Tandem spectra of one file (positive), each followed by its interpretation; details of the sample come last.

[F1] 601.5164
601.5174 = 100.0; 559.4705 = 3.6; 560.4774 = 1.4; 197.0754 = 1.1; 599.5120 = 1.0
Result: Ion C37H70NaO4+, likely [M+Na]+ of C37H70O4; structure open. Class: Fatty Acyls. This ion alone may not settle the call. (p = 0.93). Observed at 9.5 min.
Peak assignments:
- 559.4705 C34H64NaO4+ loss of C3H6

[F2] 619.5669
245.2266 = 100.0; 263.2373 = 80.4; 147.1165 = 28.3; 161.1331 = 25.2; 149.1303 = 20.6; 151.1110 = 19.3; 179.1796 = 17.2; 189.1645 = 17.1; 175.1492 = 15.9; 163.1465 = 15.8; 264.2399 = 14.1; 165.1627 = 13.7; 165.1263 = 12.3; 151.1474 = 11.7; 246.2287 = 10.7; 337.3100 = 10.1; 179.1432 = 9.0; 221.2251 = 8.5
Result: C40H74O4, [M+H]+: *OC(CC=CCCCCCCCC(=O)O)CCCCCC with * = one 22:1 acyl chain or an isomer (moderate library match). The chain is known only by its carbons and double bonds. Observed at 10.1 min.
Peak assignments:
- 263.2373 C18H31O+
- 245.2266 C18H29+
- 179.1432 C12H19O+
- 165.1627 C12H21+
- 165.1263 C11H17O+
- 161.1331 C12H17+
- 151.1474 C11H19+
- 151.1110 C10H15O+
- 147.1165 C11H15+

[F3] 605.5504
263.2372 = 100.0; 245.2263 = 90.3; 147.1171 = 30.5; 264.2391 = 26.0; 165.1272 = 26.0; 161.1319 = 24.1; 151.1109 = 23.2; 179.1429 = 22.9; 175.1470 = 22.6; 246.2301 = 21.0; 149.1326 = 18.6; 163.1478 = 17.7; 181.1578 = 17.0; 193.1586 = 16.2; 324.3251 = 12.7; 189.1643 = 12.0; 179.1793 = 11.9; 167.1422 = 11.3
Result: Ion formula C39H73O4+; adduct and structure open. Class: Fatty Acyls. (p = 0.95). Observed at 9.6 min.
Peak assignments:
- 263.2372 C18H31O+
- 245.2263 C18H29+
- 193.1586 C13H21O+
- 189.1643 C14H21+
- 181.1578 C12H21O+
- 179.1793 C13H23+
- 179.1429 C12H19O+
- 175.1470 C13H19+
- 167.1422 C11H19O+
- 165.1272 C11H17O+
- 163.1478 C12H19+
- 161.1319 C12H17+
- 151.1109 C10H15O+
- 149.1326 C11H17+
- 147.1171 C11H15+

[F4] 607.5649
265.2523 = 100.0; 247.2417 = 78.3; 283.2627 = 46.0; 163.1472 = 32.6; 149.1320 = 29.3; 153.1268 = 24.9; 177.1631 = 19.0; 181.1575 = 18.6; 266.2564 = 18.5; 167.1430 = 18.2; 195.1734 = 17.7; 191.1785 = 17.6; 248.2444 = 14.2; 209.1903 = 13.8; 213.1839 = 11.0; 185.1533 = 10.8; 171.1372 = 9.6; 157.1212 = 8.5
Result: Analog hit: a known compound | CCCCCCCCCCCCCCCCCCCC(OC(=O)CCCCCCCCCCCC)C(=O)O | [M+H]+ | delta +68.0626 | +C5H8. Likely C39H74O4, observed as [M+H]+. Observed at 10.4 min.
Peak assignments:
- 283.2627 C18H35O2+
- 265.2523 C18H33O+
- 247.2417 C18H31+
- 213.1839 C13H25O2+
- 209.1903 C14H25O+
- 195.1734 C13H23O+
- 191.1785 C14H23+
- 185.1533 C11H21O2+
- 181.1575 C12H21O+
- 177.1631 C13H21+
- 171.1372 C10H19O2+
- 167.1430 C11H19O+
- 163.1472 C12H19+
- 157.1212 C9H17O2+
- 153.1268 C10H17O+
- 149.1320 C11H17+

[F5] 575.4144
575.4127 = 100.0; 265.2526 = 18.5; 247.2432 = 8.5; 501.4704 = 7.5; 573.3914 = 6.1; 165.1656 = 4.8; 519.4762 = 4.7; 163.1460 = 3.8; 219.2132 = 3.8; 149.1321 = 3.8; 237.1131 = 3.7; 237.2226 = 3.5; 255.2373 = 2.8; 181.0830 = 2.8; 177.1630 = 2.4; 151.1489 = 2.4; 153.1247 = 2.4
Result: Unknown. Observed at 9.5 min.

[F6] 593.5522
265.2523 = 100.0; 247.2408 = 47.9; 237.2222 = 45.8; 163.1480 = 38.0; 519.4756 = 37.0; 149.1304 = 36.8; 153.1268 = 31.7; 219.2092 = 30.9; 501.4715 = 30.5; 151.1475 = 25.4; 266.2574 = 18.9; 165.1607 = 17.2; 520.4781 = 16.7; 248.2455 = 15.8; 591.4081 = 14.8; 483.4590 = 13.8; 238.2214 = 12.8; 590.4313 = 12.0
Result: Ion formula C38H73O4+; adduct and structure open. Class: Fatty Acyls. (p = 0.99). Observed at 9.9 min.
Peak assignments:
- 519.4756 C34H63O3+ loss of C4H10O
- 265.2523 C18H33O+
- 247.2408 C18H31+
- 163.1480 C12H19+
- 153.1268 C10H17O+
- 151.1475 C11H19+

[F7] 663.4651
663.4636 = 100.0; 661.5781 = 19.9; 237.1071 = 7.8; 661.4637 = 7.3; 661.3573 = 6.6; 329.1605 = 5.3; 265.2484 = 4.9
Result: No confident match or formula. Observed at 10.2 min.

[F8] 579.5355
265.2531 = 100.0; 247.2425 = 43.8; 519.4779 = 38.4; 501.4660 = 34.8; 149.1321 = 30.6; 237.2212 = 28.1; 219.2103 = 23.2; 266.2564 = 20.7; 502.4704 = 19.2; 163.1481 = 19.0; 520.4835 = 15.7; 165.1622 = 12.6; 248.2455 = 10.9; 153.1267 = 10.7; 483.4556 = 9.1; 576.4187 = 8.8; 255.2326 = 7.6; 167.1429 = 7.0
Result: Ion formula C37H71O4+; adduct and structure open. Class: Fatty Acyls. (p = 1.00). Observed at 9.5 min.
Peak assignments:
- 519.4779 C34H63O3+ loss of C3H8O
- 501.4660 C34H61O2+ loss of C3H10O2
- 483.4556 C34H59O+ loss of C3H12O3
- 265.2531 C18H33O+
- 247.2425 C18H31+
- 237.2212 C16H29O+
- 219.2103 C16H27+
- 167.1429 C11H19O+
- 163.1481 C12H19+
- 153.1267 C10H17O+
- 149.1321 C11H17+

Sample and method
Acquired on: maXis
Study design: Synthetic mixtures of acyl esters were made by esterification with fatty acids of different chain lengths and analysed by LC-MS/MS to create reference MS/MS spectra. These spectra support reverse metabolomics searches of public data. No biological comparison is designed.
Material: synthetic acyl ester mixture with fatty acid C18:1
Run type: standard
Method: LC-MS/MS, maXis Q-ToF, positive mode
Dataset: Synthetic mixtures of acyl esters
MassIVE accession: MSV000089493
